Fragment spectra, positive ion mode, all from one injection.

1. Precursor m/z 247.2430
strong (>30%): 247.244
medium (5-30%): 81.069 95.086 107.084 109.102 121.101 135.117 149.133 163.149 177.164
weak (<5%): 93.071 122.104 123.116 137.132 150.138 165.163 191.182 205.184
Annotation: The ion is C18H31+. It comes off at 6.4 min.
Peaks: 247.244 C18H31+ (precursor) | 177.164 C13H21+ (loss of C5H10) | 165.163 C12H21+ (loss of C6H10) | 163.149 C12H19+ (loss of C6H12) | 149.133 C11H17+ (loss of C7H14) | 137.132 C10H17+ | 135.117 C10H15+ | 123.116 C9H15+ | 121.101 C9H13+ | 109.102 C8H13+ | 95.086 C7H11+ | 93.071 C7H9+ | 81.069 C6H9+

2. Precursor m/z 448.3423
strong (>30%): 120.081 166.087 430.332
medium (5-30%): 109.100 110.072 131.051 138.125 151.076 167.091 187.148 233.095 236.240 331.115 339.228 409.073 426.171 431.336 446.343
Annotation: The ion is C27H46NO4+. It comes off at 6.5 min.
Peaks: 430.332 C27H44NO3+ (loss of H2O) | 187.148 C14H19+ | 166.087 C9H12NO2+ | 151.076 C9H11O2+ | 120.081 C8H10N+ | 109.100 C8H13+

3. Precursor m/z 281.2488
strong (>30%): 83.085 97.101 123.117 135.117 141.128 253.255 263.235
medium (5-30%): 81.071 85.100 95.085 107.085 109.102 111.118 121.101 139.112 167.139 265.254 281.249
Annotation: The ion is C18H33O2+. It comes off at 6.5 min.
Peaks: 281.249 C18H33O2+ (precursor) | 263.235 C18H31O+ (loss of H2O) | 141.128 C9H17O+ | 139.112 C9H15O+ | 135.117 C10H15+ | 123.117 C9H15+ | 121.101 C9H13+ | 111.118 C8H15+ | 109.102 C8H13+ | 107.085 C8H11+ | 97.101 C7H13+ | 95.085 C7H11+ | 85.100 C6H13+ | 83.085 C6H11+ | 81.071 C6H9+

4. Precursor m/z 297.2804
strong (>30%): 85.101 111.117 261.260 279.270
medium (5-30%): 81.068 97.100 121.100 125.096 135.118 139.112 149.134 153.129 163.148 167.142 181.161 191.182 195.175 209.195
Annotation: The ion is C19H37O2+. It comes off at 6.7 min.
Ranked candidates: 7% Lactobacillic acid, CCCCCCC1CC1CCCCCCCCCC(=O)O as [M+H]+ | 3% 14-hydroxynonadecanoic acid, CCCCCC(O)CCCCCCCCCCCCC(=O)O as [M+H-H2O]+ | 3% 13-hydroxynonadecanoic acid, CCCCCCC(O)CCCCCCCCCCCC(=O)O as [M+H-H2O]+ | 87% not listed
Peaks: 279.270 C19H35O+ (loss of H2O) | 261.260 C19H33+ (loss of 2 H2O) | 195.175 C13H23O+ | 167.142 C11H19O+ | 163.148 C12H19+ | 139.112 C9H15O+ | 135.118 C10H15+ | 125.096 C8H13O+ | 121.100 C9H13+ | 111.117 C8H15+ | 97.100 C7H13+ | 85.101 C6H13+

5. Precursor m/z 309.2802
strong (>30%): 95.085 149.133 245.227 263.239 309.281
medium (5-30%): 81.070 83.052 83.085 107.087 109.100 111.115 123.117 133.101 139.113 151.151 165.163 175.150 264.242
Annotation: Ion C20H37O2+, likely [M+H]+ of C20H36O2; structure open. It comes off at 7.1 min.
Peaks: 309.281 C20H37O2+ (precursor) | 263.239 C18H31O+ (loss of C2H6O) | 245.227 C18H29+ (loss of C2H8O2) | 165.163 C12H21+ | 149.133 C11H17+ | 139.113 C9H15O+ | 133.101 C10H13+ | 123.117 C9H15+ | 107.087 C8H11+ | 95.085 C7H11+ | 83.085 C6H11+ | 81.070 C6H9+

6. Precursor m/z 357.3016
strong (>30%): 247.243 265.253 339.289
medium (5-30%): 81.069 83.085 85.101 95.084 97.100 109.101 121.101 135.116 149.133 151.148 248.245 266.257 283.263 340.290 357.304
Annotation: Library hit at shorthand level: MG 18:1 | C21H40O4 | [M+H]+. It comes off at 7.2 min.
Peaks: 357.304 C21H41O4+ (precursor) | 339.289 C21H39O3+ (loss of H2O) | 283.263 C18H35O2+ (loss of C3H6O2) | 265.253 C18H33O+ (loss of C3H8O3) | 247.243 C18H31+ | 151.148 C11H19+ | 149.133 C11H17+ | 135.116 C10H15+ | 121.101 C9H13+ | 109.101 C8H13+ | 97.100 C7H13+ | 95.084 C7H11+ | 85.101 C6H13+ | 83.085 C6H11+ | 81.069 C6H9+

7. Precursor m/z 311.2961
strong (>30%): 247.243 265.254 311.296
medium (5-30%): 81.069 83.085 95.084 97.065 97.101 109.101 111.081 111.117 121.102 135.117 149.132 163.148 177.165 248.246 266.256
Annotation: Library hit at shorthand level: FA 18:1 ethyl ester | C20H38O2 | [M+H]+. It comes off at 7.5 min.
Peaks: 311.296 C20H39O2+ (precursor) | 265.254 C18H33O+ (loss of C2H6O) | 247.243 C18H31+ (loss of C2H8O2) | 163.148 C12H19+ | 149.132 C11H17+ | 135.117 C10H15+ | 121.102 C9H13+ | 111.117 C8H15+ | 111.081 C7H11O+ | 109.101 C8H13+ | 97.101 C7H13+ | 97.065 C6H9O+ | 95.084 C7H11+ | 83.085 C6H11+ | 81.069 C6H9+

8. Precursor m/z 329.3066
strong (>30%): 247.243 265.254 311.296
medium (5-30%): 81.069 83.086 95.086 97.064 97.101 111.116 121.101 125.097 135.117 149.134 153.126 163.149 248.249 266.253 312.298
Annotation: Level 3: related to the [M+H]+ ion of Methyl 12-hydroxyoctadecanoate, CCCCCCC(O)CCCCCCCCCCC(=O)OC, with +CH2 (+14.0157 Da). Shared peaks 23, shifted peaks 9. Likely C20H40O3, observed as [M+H]+. Likely change: one more CH2 (methylated form or homolog). The formula is firmer than the structure. It comes off at 7.5 min.
Peaks: 311.296 C20H39O2+ (loss of H2O) | 265.254 C18H33O+ (loss of C2H8O2) | 247.243 C18H31+ (loss of C2H10O3) | 163.149 C12H19+ | 153.126 C10H17O+ | 135.117 C10H15+ | 125.097 C8H13O+ | 121.101 C9H13+ | 111.116 C8H15+ | 97.101 C7H13+ | 97.064 C6H9O+ | 95.086 C7H11+ | 83.086 C6H11+ | 81.069 C6H9+

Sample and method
Source: Homo sapiens
MS platform: impact
Study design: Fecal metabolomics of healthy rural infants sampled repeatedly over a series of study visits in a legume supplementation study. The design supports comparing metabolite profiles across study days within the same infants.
Clinical group: healthy
Method: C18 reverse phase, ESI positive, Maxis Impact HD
Material: feces
Time: day 0
Extract: ethanol-water (9:1)
Dataset: Malawi Legume Study
